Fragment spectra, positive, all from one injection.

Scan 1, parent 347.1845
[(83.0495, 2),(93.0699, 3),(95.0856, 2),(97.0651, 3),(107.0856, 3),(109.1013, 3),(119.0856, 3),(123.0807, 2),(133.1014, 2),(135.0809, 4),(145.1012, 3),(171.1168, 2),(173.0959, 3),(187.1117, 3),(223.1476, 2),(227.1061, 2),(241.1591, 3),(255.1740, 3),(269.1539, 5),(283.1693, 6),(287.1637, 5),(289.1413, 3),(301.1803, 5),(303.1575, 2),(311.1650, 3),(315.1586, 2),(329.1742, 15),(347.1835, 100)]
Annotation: No confident match or formula. Elutes at 7.9 min.

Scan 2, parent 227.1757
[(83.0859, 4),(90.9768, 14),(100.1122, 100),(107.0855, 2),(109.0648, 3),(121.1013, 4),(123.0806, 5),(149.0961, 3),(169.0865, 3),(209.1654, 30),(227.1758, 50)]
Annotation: Composition C12H23N2O2+; not identified further. Estimated probability 1.00. Elutes at 7.9 min.
Peaks: m/z 83.0859 C6H11+; m/z 100.1122 C6H14N+; m/z 121.1013 C9H13+; m/z 209.1654 C12H21N2O+ (loss of H2O); m/z 227.1758 C12H23N2O2+ precursor

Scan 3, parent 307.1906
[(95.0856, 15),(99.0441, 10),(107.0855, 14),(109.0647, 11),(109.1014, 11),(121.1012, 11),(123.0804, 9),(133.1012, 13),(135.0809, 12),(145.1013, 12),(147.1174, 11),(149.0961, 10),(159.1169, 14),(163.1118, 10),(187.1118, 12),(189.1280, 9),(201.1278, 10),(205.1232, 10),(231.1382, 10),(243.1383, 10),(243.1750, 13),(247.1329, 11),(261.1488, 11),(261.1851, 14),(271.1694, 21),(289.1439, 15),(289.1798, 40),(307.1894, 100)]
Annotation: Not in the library, but it fragments like parthenolide (C=C1C(=O)OC2C1CCC(C)=CCCC1(C)OC21) offset by +58.0419 = +C3H6O. So [M+H]+ of C18H26O4. The formula is firmer than the structure. Elutes at 7.9 min.
Peaks: m/z 95.0856 C7H11+; m/z 107.0855 C8H11+; m/z 109.0647 C7H9O+; m/z 109.1014 C8H13+; m/z 121.1012 C9H13+; m/z 133.1012 C10H13+; m/z 145.1013 C11H13+; m/z 147.1174 C11H15+; m/z 149.0961 C10H13O+; m/z 159.1169 C12H15+; m/z 163.1118 C11H15O+; m/z 187.1118 C13H15O+; m/z 189.1280 C13H17O+; m/z 201.1278 C14H17O+; m/z 205.1232 C13H17O2+; m/z 231.1382 C15H19O2+ (loss of C3H8O2); m/z 243.1750 C17H23O+ (loss of CH2O2 + H2O); m/z 247.1329 C15H19O3+ (loss of C3H8O); m/z 261.1488 C16H21O3+ (loss of C2H6O); m/z 261.1851 C17H25O2+ (loss of CH2O2); m/z 271.1694 C18H23O2+ (loss of 2 H2O); m/z 289.1798 C18H25O3+ (loss of H2O); m/z 307.1894 C18H27O4+ precursor

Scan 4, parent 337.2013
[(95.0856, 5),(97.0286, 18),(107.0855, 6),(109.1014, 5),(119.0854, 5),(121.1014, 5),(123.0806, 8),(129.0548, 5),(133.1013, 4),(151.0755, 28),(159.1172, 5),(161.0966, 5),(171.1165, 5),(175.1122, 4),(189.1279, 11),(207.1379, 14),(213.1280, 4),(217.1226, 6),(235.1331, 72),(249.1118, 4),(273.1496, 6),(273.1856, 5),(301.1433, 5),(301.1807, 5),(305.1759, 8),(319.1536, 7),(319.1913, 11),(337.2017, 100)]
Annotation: Composition C19H29O5+; not identified further. Estimated probability 1.00. Elutes at 7.9 min.
Peaks: m/z 95.0856 C7H11+; m/z 97.0286 C5H5O2+; m/z 107.0855 C8H11+; m/z 109.1014 C8H13+; m/z 119.0854 C9H11+; m/z 121.1014 C9H13+; m/z 129.0548 C6H9O3+; m/z 133.1013 C10H13+; m/z 151.0755 C9H11O2+; m/z 159.1172 C12H15+; m/z 161.0966 C11H13O+; m/z 171.1165 C13H15+; m/z 175.1122 C12H15O+; m/z 189.1279 C13H17O+; m/z 207.1379 C13H19O2+; m/z 217.1226 C14H17O2+; m/z 235.1331 C14H19O3+; m/z 249.1118 C14H17O4+ (loss of C5H12O); m/z 273.1496 C17H21O3+ (loss of C2H8O2); m/z 273.1856 C18H25O2+ (loss of CH2O2 + H2O); m/z 301.1807 C19H25O3+ (loss of 2 H2O); m/z 305.1759 C18H25O4+ (loss of CH4O); m/z 319.1913 C19H27O4+ (loss of H2O); m/z 337.2017 C19H29O5+ precursor

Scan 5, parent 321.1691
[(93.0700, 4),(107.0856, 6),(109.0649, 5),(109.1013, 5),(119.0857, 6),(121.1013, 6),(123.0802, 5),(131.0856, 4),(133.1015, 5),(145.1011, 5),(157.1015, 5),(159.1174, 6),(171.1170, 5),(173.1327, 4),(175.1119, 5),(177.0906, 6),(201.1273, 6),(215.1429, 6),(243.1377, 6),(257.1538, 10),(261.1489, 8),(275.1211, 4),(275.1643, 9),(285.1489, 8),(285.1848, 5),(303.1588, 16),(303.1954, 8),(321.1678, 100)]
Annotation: No confident match or formula. Elutes at 8.0 min.

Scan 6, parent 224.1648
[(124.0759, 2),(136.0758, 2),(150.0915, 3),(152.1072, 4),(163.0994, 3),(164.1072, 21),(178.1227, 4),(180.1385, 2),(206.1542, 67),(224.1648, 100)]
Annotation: Likely formula C13H21NO2 ([M+H]+, ion C13H22NO2+). Estimated probability 0.86. Elutes at 8.0 min.
Peaks: m/z 150.0915 C9H12NO+ (loss of C4H10O); m/z 152.1072 C9H14NO+ (loss of C4H8O); m/z 164.1072 C10H14NO+ (loss of C3H8O); m/z 178.1227 C11H16NO+ (loss of C2H6O); m/z 206.1542 C13H20NO+ (loss of H2O); m/z 224.1648 C13H22NO2+ precursor

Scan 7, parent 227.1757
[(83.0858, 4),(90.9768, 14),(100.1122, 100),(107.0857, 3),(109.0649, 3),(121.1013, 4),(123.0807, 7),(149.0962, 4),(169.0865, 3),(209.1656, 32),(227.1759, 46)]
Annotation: Composition C12H23N2O2+; not identified further. Estimated probability 1.00. Elutes at 8.0 min.
Peaks: m/z 83.0858 C6H11+; m/z 100.1122 C6H14N+; m/z 209.1656 C12H21N2O+ (loss of H2O); m/z 227.1759 C12H23N2O2+ precursor

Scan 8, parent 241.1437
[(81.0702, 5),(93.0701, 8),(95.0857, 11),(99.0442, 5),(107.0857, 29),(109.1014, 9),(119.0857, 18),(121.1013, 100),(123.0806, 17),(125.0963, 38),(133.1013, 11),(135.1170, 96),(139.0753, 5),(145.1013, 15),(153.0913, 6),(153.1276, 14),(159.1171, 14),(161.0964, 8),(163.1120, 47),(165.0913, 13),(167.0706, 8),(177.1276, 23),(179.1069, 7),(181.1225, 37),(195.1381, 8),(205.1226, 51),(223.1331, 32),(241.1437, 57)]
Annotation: Likely formula C13H20O4 ([M+H]+, ion C13H21O4+). Estimated probability 0.96. Elutes at 8.1 min.
Peaks: m/z 81.0702 C6H9+; m/z 93.0701 C7H9+; m/z 95.0857 C7H11+; m/z 99.0442 C5H7O2+; m/z 107.0857 C8H11+; m/z 109.1014 C8H13+; m/z 119.0857 C9H11+; m/z 121.1013 C9H13+; m/z 125.0963 C8H13O+; m/z 133.1013 C10H13+; m/z 135.1170 C10H15+; m/z 139.0753 C8H11O2+; m/z 145.1013 C11H13+ (loss of C2H8O4); m/z 153.0913 C9H13O2+ (loss of C4H8O2); m/z 153.1276 C10H17O+ (loss of C3H4O3); m/z 159.1171 C12H15+ (loss of CH6O4); m/z 161.0964 C11H13O+ (loss of C2H8O3); m/z 163.1120 C11H15O+ (loss of C2H6O3); m/z 165.0913 C10H13O2+ (loss of C3H8O2); m/z 167.0706 C9H11O3+ (loss of C4H10O); m/z 177.1276 C12H17O+ (loss of CH2O2 + H2O); m/z 179.1069 C11H15O2+ (loss of C2H6O2); m/z 181.1225 C11H17O2+ (loss of C2H4O2); m/z 195.1381 C12H19O2+ (loss of CH2O2); m/z 205.1226 C13H17O2+ (loss of 2 H2O); m/z 223.1331 C13H19O3+ (loss of H2O); m/z 241.1437 C13H21O4+ precursor

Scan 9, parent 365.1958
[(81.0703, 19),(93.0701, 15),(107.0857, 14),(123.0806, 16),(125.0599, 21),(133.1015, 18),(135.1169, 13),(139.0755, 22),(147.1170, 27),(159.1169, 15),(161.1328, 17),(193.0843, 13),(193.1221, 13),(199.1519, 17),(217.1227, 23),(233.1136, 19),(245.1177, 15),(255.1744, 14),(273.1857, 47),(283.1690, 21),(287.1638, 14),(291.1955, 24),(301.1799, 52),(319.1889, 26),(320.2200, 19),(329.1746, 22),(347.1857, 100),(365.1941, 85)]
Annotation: Composition C20H29O6+; not identified further. Estimated probability 1.00. Elutes at 8.1 min.
Peaks: m/z 81.0703 C6H9+; m/z 93.0701 C7H9+; m/z 107.0857 C8H11+; m/z 125.0599 C7H9O2+; m/z 133.1015 C10H13+; m/z 135.1169 C10H15+; m/z 139.0755 C8H11O2+; m/z 147.1170 C11H15+; m/z 159.1169 C12H15+; m/z 161.1328 C12H17+; m/z 193.1221 C12H17O2+; m/z 217.1227 C14H17O2+; m/z 245.1177 C15H17O3+; m/z 255.1744 C18H23O+; m/z 273.1857 C18H25O2+ (loss of C2H4O4); m/z 283.1690 C19H23O2+ (loss of CH6O4); m/z 287.1638 C18H23O3+ (loss of C2H6O3); m/z 291.1955 C18H27O3+ (loss of C2H2O3); m/z 301.1799 C19H25O3+ (loss of CH2O2 + H2O); m/z 329.1746 C20H25O4+ (loss of 2 H2O); m/z 347.1857 C20H27O5+ (loss of H2O); m/z 365.1941 C20H29O6+ precursor

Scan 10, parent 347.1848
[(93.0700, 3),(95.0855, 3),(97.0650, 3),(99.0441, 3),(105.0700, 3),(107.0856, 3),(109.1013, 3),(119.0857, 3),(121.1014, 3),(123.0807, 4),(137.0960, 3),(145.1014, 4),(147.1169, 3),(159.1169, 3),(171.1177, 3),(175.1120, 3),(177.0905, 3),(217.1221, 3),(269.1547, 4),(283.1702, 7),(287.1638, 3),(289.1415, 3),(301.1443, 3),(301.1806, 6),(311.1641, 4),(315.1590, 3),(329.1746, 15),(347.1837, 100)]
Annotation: Composition C20H27O5+; not identified further. Estimated probability 0.99. Elutes at 8.1 min.
Peaks: m/z 93.0700 C7H9+; m/z 95.0855 C7H11+; m/z 97.0650 C6H9O+; m/z 99.0441 C5H7O2+; m/z 105.0700 C8H9+; m/z 107.0856 C8H11+; m/z 109.1013 C8H13+; m/z 119.0857 C9H11+; m/z 121.1014 C9H13+; m/z 137.0960 C9H13O+; m/z 145.1014 C11H13+; m/z 147.1169 C11H15+; m/z 159.1169 C12H15+; m/z 171.1177 C13H15+; m/z 175.1120 C12H15O+; m/z 177.0905 C11H13O2+; m/z 217.1221 C14H17O2+; m/z 269.1547 C18H21O2+ (loss of C2H6O3); m/z 283.1702 C19H23O2+ (loss of CH2O2 + H2O); m/z 287.1638 C18H23O3+ (loss of C2H4O2); m/z 301.1443 C18H21O4+ (loss of C2H6O); m/z 301.1806 C19H25O3+ (loss of CH2O2); m/z 311.1641 C20H23O3+ (loss of 2 H2O); m/z 315.1590 C19H23O4+ (loss of CH4O); m/z 329.1746 C20H25O4+ (loss of H2O); m/z 347.1837 C20H27O5+ precursor

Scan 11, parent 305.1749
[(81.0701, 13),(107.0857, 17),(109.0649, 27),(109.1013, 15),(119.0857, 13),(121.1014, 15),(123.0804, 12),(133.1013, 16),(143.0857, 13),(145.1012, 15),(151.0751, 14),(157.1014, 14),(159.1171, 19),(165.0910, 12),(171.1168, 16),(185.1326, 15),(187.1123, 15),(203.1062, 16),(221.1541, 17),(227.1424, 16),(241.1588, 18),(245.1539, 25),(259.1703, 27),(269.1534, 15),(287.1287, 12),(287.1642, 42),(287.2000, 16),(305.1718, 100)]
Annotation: Composition C18H25O4+; not identified further. Estimated probability 1.00. Elutes at 8.1 min.
Peaks: m/z 81.0701 C6H9+; m/z 107.0857 C8H11+; m/z 109.0649 C7H9O+; m/z 109.1013 C8H13+; m/z 119.0857 C9H11+; m/z 121.1014 C9H13+; m/z 133.1013 C10H13+; m/z 143.0857 C11H11+; m/z 145.1012 C11H13+; m/z 151.0751 C9H11O2+; m/z 157.1014 C12H13+; m/z 159.1171 C12H15+; m/z 165.0910 C10H13O2+; m/z 171.1168 C13H15+; m/z 185.1326 C14H17+; m/z 187.1123 C13H15O+; m/z 203.1062 C13H15O2+; m/z 221.1541 C14H21O2+ (loss of C4H4O2); m/z 227.1424 C16H19O+ (loss of C2H6O3); m/z 241.1588 C17H21O+ (loss of CH2O2 + H2O); m/z 245.1539 C16H21O2+ (loss of C2H4O2); m/z 259.1703 C17H23O2+ (loss of CH2O2); m/z 269.1534 C18H21O2+ (loss of 2 H2O); m/z 287.1642 C18H23O3+ (loss of H2O); m/z 305.1718 C18H25O4+ precursor

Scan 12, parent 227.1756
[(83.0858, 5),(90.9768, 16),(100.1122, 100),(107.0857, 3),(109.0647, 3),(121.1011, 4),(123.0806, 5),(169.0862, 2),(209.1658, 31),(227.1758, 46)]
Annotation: Composition C12H23N2O2+; not identified further. Estimated probability 1.00. Elutes at 8.1 min.
Peaks: m/z 83.0858 C6H11+; m/z 100.1122 C6H14N+; m/z 121.1011 C9H13+; m/z 209.1658 C12H21N2O+ (loss of H2O); m/z 227.1758 C12H23N2O2+ precursor

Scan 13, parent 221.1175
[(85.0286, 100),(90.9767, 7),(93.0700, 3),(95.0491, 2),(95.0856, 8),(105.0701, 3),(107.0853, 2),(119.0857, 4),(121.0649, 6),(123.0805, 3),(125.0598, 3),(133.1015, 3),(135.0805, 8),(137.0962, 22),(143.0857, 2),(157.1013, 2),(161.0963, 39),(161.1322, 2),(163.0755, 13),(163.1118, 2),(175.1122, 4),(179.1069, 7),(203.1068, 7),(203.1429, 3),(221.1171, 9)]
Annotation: Composition C13H17O3+; not identified further. Estimated probability 1.00. Elutes at 8.2 min.
Peaks: m/z 85.0286 C4H5O2+; m/z 95.0856 C7H11+; m/z 121.0649 C8H9O+; m/z 135.0805 C9H11O+ (loss of C4H6O2); m/z 137.0962 C9H13O+ (loss of C4H4O2); m/z 161.0963 C11H13O+ (loss of C2H4O2); m/z 163.0755 C10H11O2+ (loss of C3H6O); m/z 179.1069 C11H15O2+ (loss of C2H2O); m/z 203.1068 C13H15O2+ (loss of H2O); m/z 221.1171 C13H17O3+ precursor

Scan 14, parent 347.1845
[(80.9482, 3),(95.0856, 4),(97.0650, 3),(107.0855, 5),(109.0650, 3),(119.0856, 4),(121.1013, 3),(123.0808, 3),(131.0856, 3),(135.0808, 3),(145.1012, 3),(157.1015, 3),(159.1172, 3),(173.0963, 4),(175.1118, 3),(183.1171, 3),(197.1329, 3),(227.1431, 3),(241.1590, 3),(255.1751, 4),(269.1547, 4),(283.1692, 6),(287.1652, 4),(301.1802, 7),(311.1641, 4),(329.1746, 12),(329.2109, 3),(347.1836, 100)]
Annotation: Composition C20H27O5+; not identified further. Estimated probability 1.00. Elutes at 8.2 min.
Peaks: m/z 95.0856 C7H11+; m/z 97.0650 C6H9O+; m/z 107.0855 C8H11+; m/z 109.0650 C7H9O+; m/z 119.0856 C9H11+; m/z 121.1013 C9H13+; m/z 131.0856 C10H11+; m/z 135.0808 C9H11O+; m/z 145.1012 C11H13+; m/z 157.1015 C12H13+; m/z 159.1172 C12H15+; m/z 173.0963 C12H13O+; m/z 175.1118 C12H15O+; m/z 183.1171 C14H15+; m/z 197.1329 C15H17+; m/z 227.1431 C16H19O+; m/z 241.1590 C17H21O+; m/z 255.1751 C18H23O+ (loss of C2H4O4); m/z 269.1547 C18H21O2+ (loss of C2H6O3); m/z 283.1692 C19H23O2+ (loss of CH2O2 + H2O); m/z 287.1652 C18H23O3+ (loss of C2H4O2); m/z 301.1802 C19H25O3+ (loss of CH2O2); m/z 311.1641 C20H23O3+ (loss of 2 H2O); m/z 329.1746 C20H25O4+ (loss of H2O); m/z 347.1836 C20H27O5+ precursor

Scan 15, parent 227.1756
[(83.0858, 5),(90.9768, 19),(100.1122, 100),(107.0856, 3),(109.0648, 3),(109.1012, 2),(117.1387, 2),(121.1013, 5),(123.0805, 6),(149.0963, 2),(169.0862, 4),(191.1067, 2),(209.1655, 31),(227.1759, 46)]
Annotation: Composition C12H23N2O2+; not identified further. Estimated probability 1.00. Elutes at 8.3 min.
Peaks: m/z 83.0858 C6H11+; m/z 100.1122 C6H14N+; m/z 121.1013 C9H13+; m/z 209.1655 C12H21N2O+ (loss of H2O); m/z 227.1759 C12H23N2O2+ precursor

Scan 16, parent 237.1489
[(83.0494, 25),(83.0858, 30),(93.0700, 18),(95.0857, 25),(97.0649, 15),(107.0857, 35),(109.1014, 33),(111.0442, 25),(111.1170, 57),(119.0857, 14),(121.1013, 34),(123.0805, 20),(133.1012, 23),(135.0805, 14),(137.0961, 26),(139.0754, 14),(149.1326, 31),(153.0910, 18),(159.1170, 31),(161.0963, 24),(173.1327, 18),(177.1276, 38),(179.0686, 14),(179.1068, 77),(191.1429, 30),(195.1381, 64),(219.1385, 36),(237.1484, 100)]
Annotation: Likely formula C14H20O3 ([M+H]+, ion C14H21O3+). Estimated probability 0.77. Elutes at 8.3 min.
Peaks: m/z 83.0494 C5H7O+; m/z 83.0858 C6H11+; m/z 93.0700 C7H9+; m/z 95.0857 C7H11+; m/z 97.0649 C6H9O+; m/z 107.0857 C8H11+; m/z 109.1014 C8H13+; m/z 111.0442 C6H7O2+; m/z 111.1170 C8H15+; m/z 119.0857 C9H11+; m/z 121.1013 C9H13+; m/z 133.1012 C10H13+; m/z 135.0805 C9H11O+; m/z 137.0961 C9H13O+; m/z 139.0754 C8H11O2+ (loss of C6H10O); m/z 149.1326 C11H17+ (loss of C3H4O3); m/z 153.0910 C9H13O2+ (loss of C5H8O); m/z 159.1170 C12H15+ (loss of C2H6O3); m/z 161.0963 C11H13O+ (loss of C3H8O2); m/z 173.1327 C13H17+ (loss of CH2O2 + H2O); m/z 177.1276 C12H17O+ (loss of C2H4O2); m/z 179.1068 C11H15O2+ (loss of C3H6O); m/z 191.1429 C13H19O+ (loss of CH2O2); m/z 195.1381 C12H19O2+ (loss of C2H2O); m/z 219.1385 C14H19O2+ (loss of H2O); m/z 237.1484 C14H21O3+ precursor

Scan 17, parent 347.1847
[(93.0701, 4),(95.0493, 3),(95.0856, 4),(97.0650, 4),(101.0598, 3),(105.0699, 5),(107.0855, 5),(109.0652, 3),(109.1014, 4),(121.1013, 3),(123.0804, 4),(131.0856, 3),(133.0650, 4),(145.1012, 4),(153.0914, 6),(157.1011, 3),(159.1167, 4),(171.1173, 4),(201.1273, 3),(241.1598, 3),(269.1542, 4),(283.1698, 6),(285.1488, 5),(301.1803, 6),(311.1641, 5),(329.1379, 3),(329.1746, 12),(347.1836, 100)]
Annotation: Composition C20H27O5+; not identified further. Estimated probability 1.00. Elutes at 8.3 min.
Peaks: m/z 93.0701 C7H9+; m/z 95.0493 C6H7O+; m/z 95.0856 C7H11+; m/z 97.0650 C6H9O+; m/z 101.0598 C5H9O2+; m/z 105.0699 C8H9+; m/z 107.0855 C8H11+; m/z 109.0652 C7H9O+; m/z 109.1014 C8H13+; m/z 121.1013 C9H13+; m/z 131.0856 C10H11+; m/z 133.0650 C9H9O+; m/z 145.1012 C11H13+; m/z 153.0914 C9H13O2+; m/z 157.1011 C12H13+; m/z 159.1167 C12H15+; m/z 171.1173 C13H15+; m/z 201.1273 C14H17O+; m/z 241.1598 C17H21O+; m/z 269.1542 C18H21O2+ (loss of C2H6O3); m/z 283.1698 C19H23O2+ (loss of CH2O2 + H2O); m/z 285.1488 C18H21O3+ (loss of C2H6O2); m/z 301.1803 C19H25O3+ (loss of CH2O2); m/z 311.1641 C20H23O3+ (loss of 2 H2O); m/z 329.1746 C20H25O4+ (loss of H2O); m/z 347.1836 C20H27O5+ precursor

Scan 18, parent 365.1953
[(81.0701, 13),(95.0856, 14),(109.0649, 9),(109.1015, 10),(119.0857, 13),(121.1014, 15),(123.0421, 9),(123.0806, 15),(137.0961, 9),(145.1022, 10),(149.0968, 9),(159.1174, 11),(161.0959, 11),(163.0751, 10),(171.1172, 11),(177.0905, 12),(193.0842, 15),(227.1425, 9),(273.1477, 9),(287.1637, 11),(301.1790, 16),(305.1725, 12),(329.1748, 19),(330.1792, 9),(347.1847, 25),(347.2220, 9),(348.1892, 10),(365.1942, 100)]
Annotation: Composition C20H29O6+; not identified further. Estimated probability 0.94. Elutes at 8.3 min.
Peaks: m/z 81.0701 C6H9+; m/z 95.0856 C7H11+; m/z 109.0649 C7H9O+; m/z 109.1015 C8H13+; m/z 119.0857 C9H11+; m/z 121.1014 C9H13+; m/z 137.0961 C9H13O+; m/z 145.1022 C11H13+; m/z 149.0968 C10H13O+; m/z 159.1174 C12H15+; m/z 161.0959 C11H13O+; m/z 163.0751 C10H11O2+; m/z 171.1172 C13H15+; m/z 177.0905 C11H13O2+; m/z 227.1425 C16H19O+; m/z 273.1477 C17H21O3+ (loss of C3H8O3); m/z 287.1637 C18H23O3+ (loss of C2H6O3); m/z 301.1790 C19H25O3+ (loss of CH2O2 + H2O); m/z 329.1748 C20H25O4+ (loss of 2 H2O); m/z 347.1847 C20H27O5+ (loss of H2O); m/z 365.1942 C20H29O6+ precursor

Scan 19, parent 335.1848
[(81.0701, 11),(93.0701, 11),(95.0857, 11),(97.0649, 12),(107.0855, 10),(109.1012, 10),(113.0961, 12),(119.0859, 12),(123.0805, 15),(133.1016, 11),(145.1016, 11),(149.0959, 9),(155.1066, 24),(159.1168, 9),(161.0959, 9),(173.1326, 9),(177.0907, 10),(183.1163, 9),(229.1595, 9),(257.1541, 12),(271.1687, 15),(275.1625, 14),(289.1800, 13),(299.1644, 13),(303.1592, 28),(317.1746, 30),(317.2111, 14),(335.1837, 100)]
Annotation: Composition C19H27O5+; not identified further. Estimated probability 1.00. Elutes at 8.4 min.
Peaks: m/z 81.0701 C6H9+; m/z 93.0701 C7H9+; m/z 95.0857 C7H11+; m/z 97.0649 C6H9O+; m/z 107.0855 C8H11+; m/z 109.1012 C8H13+; m/z 113.0961 C7H13O+; m/z 119.0859 C9H11+; m/z 133.1016 C10H13+; m/z 145.1016 C11H13+; m/z 149.0959 C10H13O+; m/z 155.1066 C9H15O2+; m/z 159.1168 C12H15+; m/z 161.0959 C11H13O+; m/z 173.1326 C13H17+; m/z 177.0907 C11H13O2+; m/z 183.1163 C14H15+; m/z 229.1595 C16H21O+; m/z 257.1541 C17H21O2+ (loss of C2H6O3); m/z 271.1687 C18H23O2+ (loss of CH2O2 + H2O); m/z 289.1800 C18H25O3+ (loss of CH2O2); m/z 299.1644 C19H23O3+ (loss of 2 H2O); m/z 303.1592 C18H23O4+ (loss of CH4O); m/z 317.1746 C19H25O4+ (loss of H2O); m/z 335.1837 C19H27O5+ precursor

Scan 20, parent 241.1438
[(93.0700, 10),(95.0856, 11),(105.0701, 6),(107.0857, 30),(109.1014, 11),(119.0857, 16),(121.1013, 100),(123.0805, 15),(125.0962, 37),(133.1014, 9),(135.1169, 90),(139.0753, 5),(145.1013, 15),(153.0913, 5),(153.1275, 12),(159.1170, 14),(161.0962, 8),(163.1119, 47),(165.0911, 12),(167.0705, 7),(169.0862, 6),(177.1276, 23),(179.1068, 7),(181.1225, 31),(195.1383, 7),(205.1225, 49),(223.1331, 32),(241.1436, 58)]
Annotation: Likely formula C13H20O4 ([M+H]+, ion C13H21O4+). Estimated probability 0.96. Elutes at 8.4 min.
Peaks: m/z 93.0700 C7H9+; m/z 95.0856 C7H11+; m/z 105.0701 C8H9+; m/z 107.0857 C8H11+; m/z 109.1014 C8H13+; m/z 119.0857 C9H11+; m/z 121.1013 C9H13+; m/z 125.0962 C8H13O+; m/z 133.1014 C10H13+; m/z 135.1169 C10H15+; m/z 139.0753 C8H11O2+; m/z 145.1013 C11H13+ (loss of C2H8O4); m/z 153.0913 C9H13O2+ (loss of C4H8O2); m/z 153.1275 C10H17O+ (loss of C3H4O3); m/z 159.1170 C12H15+ (loss of CH6O4); m/z 161.0962 C11H13O+ (loss of C2H8O3); m/z 163.1119 C11H15O+ (loss of C2H6O3); m/z 165.0911 C10H13O2+ (loss of C3H8O2); m/z 167.0705 C9H11O3+ (loss of C4H10O); m/z 169.0862 C9H13O3+ (loss of C4H8O); m/z 177.1276 C12H17O+ (loss of CH2O2 + H2O); m/z 179.1068 C11H15O2+ (loss of C2H6O2); m/z 181.1225 C11H17O2+ (loss of C2H4O2); m/z 195.1383 C12H19O2+ (loss of CH2O2); m/z 205.1225 C13H17O2+ (loss of 2 H2O); m/z 223.1331 C13H19O3+ (loss of H2O); m/z 241.1436 C13H21O4+ precursor

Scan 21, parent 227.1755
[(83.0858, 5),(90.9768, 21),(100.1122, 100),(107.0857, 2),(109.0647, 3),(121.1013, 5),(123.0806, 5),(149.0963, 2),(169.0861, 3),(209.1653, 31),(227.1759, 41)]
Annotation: Composition C12H23N2O2+; not identified further. Estimated probability 1.00. Elutes at 8.5 min.
Peaks: m/z 83.0858 C6H11+; m/z 100.1122 C6H14N+; m/z 121.1013 C9H13+; m/z 209.1653 C12H21N2O+ (loss of H2O); m/z 227.1759 C12H23N2O2+ precursor

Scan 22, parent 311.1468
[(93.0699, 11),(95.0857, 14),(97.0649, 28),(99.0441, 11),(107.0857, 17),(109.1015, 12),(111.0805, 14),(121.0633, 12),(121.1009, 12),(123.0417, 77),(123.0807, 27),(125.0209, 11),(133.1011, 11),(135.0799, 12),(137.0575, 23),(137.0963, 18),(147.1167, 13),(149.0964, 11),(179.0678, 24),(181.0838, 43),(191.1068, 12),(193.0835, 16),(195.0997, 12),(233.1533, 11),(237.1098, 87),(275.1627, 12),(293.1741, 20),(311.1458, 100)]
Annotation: Likely formula C14H24O6 ([M+Na]+, ion C14H24NaO6+). Estimated probability 0.92. Elutes at 8.5 min.
Peaks: m/z 93.0699 C7H9+; m/z 95.0857 C7H11+; m/z 97.0649 C6H9O+; m/z 99.0441 C5H7O2+; m/z 107.0857 C8H11+; m/z 109.1015 C8H13+; m/z 111.0805 C7H11O+; m/z 121.0633 C6H10NaO+; m/z 121.1009 C9H13+; m/z 123.0417 C5H8NaO2+; m/z 125.0209 C4H6NaO3+; m/z 133.1011 C10H13+; m/z 135.0799 C9H11O+; m/z 137.0575 C6H10NaO2+; m/z 137.0963 C9H13O+; m/z 147.1167 C11H15+; m/z 149.0964 C10H13O+; m/z 179.0678 C8H12NaO3+; m/z 181.0838 C8H14NaO3+; m/z 191.1068 C12H15O2+; m/z 193.0835 C9H14NaO3+; m/z 195.0997 C9H16NaO3+; m/z 237.1098 C11H18NaO4+ (loss of C3H6O2); m/z 311.1458 C14H24NaO6+ precursor

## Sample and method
Source given for the study: environmental samples
Mass spectrometer: Q Exactive
Extract: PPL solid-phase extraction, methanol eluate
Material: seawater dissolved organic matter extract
Setting: dark incubation experiment
Study: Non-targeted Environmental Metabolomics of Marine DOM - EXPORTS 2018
